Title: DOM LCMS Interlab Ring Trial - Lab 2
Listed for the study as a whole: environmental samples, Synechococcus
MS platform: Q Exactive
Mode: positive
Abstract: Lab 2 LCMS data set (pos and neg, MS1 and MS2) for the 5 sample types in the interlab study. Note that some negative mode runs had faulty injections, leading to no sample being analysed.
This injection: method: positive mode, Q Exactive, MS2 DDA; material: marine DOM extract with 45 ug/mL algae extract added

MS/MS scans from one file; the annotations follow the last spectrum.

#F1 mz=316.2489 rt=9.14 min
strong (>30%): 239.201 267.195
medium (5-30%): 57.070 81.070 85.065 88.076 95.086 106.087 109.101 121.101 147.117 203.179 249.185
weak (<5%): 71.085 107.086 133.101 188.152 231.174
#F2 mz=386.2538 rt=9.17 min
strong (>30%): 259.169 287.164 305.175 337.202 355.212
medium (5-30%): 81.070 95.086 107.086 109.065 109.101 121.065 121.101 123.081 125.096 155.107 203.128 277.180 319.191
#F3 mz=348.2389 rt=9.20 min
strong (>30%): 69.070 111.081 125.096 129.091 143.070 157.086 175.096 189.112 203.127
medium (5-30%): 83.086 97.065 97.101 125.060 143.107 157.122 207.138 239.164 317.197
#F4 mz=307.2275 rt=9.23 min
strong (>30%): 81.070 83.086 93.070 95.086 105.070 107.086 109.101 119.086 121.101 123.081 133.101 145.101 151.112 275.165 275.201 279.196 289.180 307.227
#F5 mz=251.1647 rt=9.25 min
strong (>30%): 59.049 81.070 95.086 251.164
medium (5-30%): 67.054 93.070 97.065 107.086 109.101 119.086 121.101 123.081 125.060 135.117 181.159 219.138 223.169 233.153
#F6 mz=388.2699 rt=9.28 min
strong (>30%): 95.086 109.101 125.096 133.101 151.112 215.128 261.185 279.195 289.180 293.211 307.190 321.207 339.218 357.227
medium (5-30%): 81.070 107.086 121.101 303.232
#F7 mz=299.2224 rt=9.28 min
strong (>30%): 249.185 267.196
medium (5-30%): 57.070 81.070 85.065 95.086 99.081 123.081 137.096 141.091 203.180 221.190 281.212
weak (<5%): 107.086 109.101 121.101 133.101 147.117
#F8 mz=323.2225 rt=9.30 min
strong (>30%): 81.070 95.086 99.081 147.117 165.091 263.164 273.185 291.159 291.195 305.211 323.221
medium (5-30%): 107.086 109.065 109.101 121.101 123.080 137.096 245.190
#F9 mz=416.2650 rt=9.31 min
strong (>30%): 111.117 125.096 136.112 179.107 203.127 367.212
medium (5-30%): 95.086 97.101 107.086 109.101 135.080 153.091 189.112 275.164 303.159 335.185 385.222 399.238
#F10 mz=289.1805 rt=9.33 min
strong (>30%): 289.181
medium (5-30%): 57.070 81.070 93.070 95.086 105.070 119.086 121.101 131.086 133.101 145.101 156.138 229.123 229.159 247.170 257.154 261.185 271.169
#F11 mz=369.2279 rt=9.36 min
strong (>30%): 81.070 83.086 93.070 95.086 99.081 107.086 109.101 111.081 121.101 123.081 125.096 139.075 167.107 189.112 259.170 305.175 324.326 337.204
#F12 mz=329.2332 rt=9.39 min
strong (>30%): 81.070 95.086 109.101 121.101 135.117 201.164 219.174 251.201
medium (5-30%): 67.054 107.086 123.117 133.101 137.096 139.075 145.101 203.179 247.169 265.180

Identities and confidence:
F1 (316.2489): The ion is C17H34NO4+.
Fragment ions: 57.070 C4H9+; 71.085 C5H11+; 81.070 C6H9+; 85.065 C5H9O+; 95.086 C7H11+; 107.086 C8H11+; 109.101 C8H13+; 121.101 C9H13+; 133.101 C10H13+; 147.117 C11H15+; 203.179 C15H23+; 231.174 C16H23O+; 239.201 C15H27O2+; 249.185 C16H25O2+; 267.195 C16H27O3+
F2 (386.2538): The ion is C20H36NO6+.
Fragment ions: 81.070 C6H9+; 95.086 C7H11+; 107.086 C8H11+; 109.065 C7H9O+; 109.101 C8H13+; 121.065 C8H9O+; 121.101 C9H13+; 125.096 C8H13O+; 155.107 C9H15O2+; 203.128 C10H19O4+; 259.169 C17H23O2+; 277.180 C17H25O3+; 287.164 C18H23O3+; 305.175 C18H25O4+; 319.191 C19H27O4+; 337.202 C19H29O5+; 355.212 C19H31O6+
F3 (348.2389): Ion C17H34NO6+, likely [M+NH4]+ of C17H30O6; structure open.
Fragment ions: 69.070 C5H9+; 83.086 C6H11+; 97.065 C6H9O+; 97.101 C7H13+; 111.081 C7H11O+; 125.060 C7H9O2+; 125.096 C8H13O+; 129.091 C7H13O2+; 143.070 C7H11O3+; 143.107 C8H15O2+; 157.086 C8H13O3+; 157.122 C9H17O2+; 175.096 C8H15O4+; 189.112 C9H17O4+; 203.127 C10H19O4+; 239.164 C14H23O3+; 317.197 C16H29O6+
F4 (307.2275): The ion is C19H31O3+.
Fragment ions: 81.070 C6H9+; 83.086 C6H11+; 93.070 C7H9+; 95.086 C7H11+; 105.070 C8H9+; 107.086 C8H11+; 109.101 C8H13+; 119.086 C9H11+; 121.101 C9H13+; 133.101 C10H13+; 145.101 C11H13+; 151.112 C10H15O+; 275.201 C18H27O2+; 279.196 C17H27O3+; 307.227 C19H31O3+ (precursor)
F5 (251.1647): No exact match. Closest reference: 2-Methyl-6-methylidene-9-propan-2-yl-11-oxatricyclo[6.2.1.01,5]undecan-8-ol, C=C1CC2(O)OC3(CC2C(C)C)C(C)CCC13 ([M+H-H2O]+ 219.1743), shifted by +31.9898 (+O2). Ion formula C15H23O3+. Treat the relationship as a lead only.
Fragment ions: 67.054 C5H7+; 81.070 C6H9+; 93.070 C7H9+; 95.086 C7H11+; 97.065 C6H9O+; 107.086 C8H11+; 109.101 C8H13+; 119.086 C9H11+; 121.101 C9H13+; 125.060 C7H9O2+; 135.117 C10H15+; 223.169 C14H23O2+; 233.153 C15H21O2+; 251.164 C15H23O3+ (precursor)
F6 (388.2699): The ion is C20H38NO6+.
Fragment ions: 81.070 C6H9+; 95.086 C7H11+; 107.086 C8H11+; 109.101 C8H13+; 121.101 C9H13+; 125.096 C8H13O+; 133.101 C10H13+; 151.112 C10H15O+; 215.128 C11H19O4+; 261.185 C17H25O2+; 279.195 C17H27O3+; 289.180 C18H25O3+; 293.211 C18H29O3+; 307.190 C18H27O4+; 321.207 C19H29O4+; 339.218 C19H31O5+; 357.227 C19H33O6+
F7 (299.2224): Ion C17H31O4+, likely [M+H]+ of C17H30O4; structure open.
Fragment ions: 57.070 C4H9+; 81.070 C6H9+; 85.065 C5H9O+; 95.086 C7H11+; 99.081 C6H11O+; 107.086 C8H11+; 109.101 C8H13+; 121.101 C9H13+; 133.101 C10H13+; 137.096 C9H13O+; 141.091 C8H13O2+; 147.117 C11H15+; 203.180 C15H23+; 221.190 C15H25O+; 249.185 C16H25O2+; 267.196 C16H27O3+; 281.212 C17H29O3+
F8 (323.2225): The ion is C19H31O4+.
Fragment ions: 81.070 C6H9+; 95.086 C7H11+; 99.081 C6H11O+; 107.086 C8H11+; 109.065 C7H9O+; 109.101 C8H13+; 121.101 C9H13+; 137.096 C9H13O+; 147.117 C11H15+; 165.091 C10H13O2+; 245.190 C17H25O+; 263.164 C16H23O3+; 273.185 C18H25O2+; 291.195 C18H27O3+; 305.211 C19H29O3+; 323.221 C19H31O4+ (precursor)
F9 (416.2650): Ion formula probably C21H38NO7+.
Fragment ions: 95.086 C7H11+; 97.101 C7H13+; 107.086 C8H11+; 109.101 C8H13+; 111.117 C8H15+; 125.096 C8H13O+; 135.080 C9H11O+; 153.091 C9H13O2+; 179.107 C11H15O2+; 189.112 C9H17O4+; 203.127 C10H19O4+; 303.159 C18H23O4+; 335.185 C19H27O5+; 367.212 C20H31O6+; 385.222 C20H33O7+; 399.238 C21H35O7+
F10 (289.1805): The ion is C18H25O3+. Possibly an in-source product of F6.
Fragment ions: 57.070 C4H9+; 81.070 C6H9+; 93.070 C7H9+; 95.086 C7H11+; 105.070 C8H9+; 119.086 C9H11+; 121.101 C9H13+; 131.086 C10H11+; 133.101 C10H13+; 145.101 C11H13+; 229.123 C15H17O2+; 229.159 C16H21O+; 247.170 C16H23O2+; 257.154 C17H21O2+; 261.185 C17H25O2+; 271.169 C18H23O2+; 289.181 C18H25O3+ (precursor)
F11 (369.2279): The ion is C20H33O6+.
Fragment ions: 81.070 C6H9+; 83.086 C6H11+; 93.070 C7H9+; 95.086 C7H11+; 99.081 C6H11O+; 107.086 C8H11+; 109.101 C8H13+; 111.081 C7H11O+; 121.101 C9H13+; 125.096 C8H13O+; 139.075 C8H11O2+; 167.107 C10H15O2+; 189.112 C9H17O4+; 259.170 C17H23O2+; 305.175 C18H25O4+
F12 (329.2332): Ion C18H33O5+, likely [M+H]+ of C18H32O5; structure open.
Fragment ions: 67.054 C5H7+; 81.070 C6H9+; 95.086 C7H11+; 107.086 C8H11+; 109.101 C8H13+; 121.101 C9H13+; 123.117 C9H15+; 133.101 C10H13+; 135.117 C10H15+; 137.096 C9H13O+; 139.075 C8H11O2+; 145.101 C11H13+; 201.164 C15H21+; 203.179 C15H23+; 219.174 C15H23O+; 247.169 C16H23O2+; 251.201 C16H27O2+; 265.180 C16H25O3+
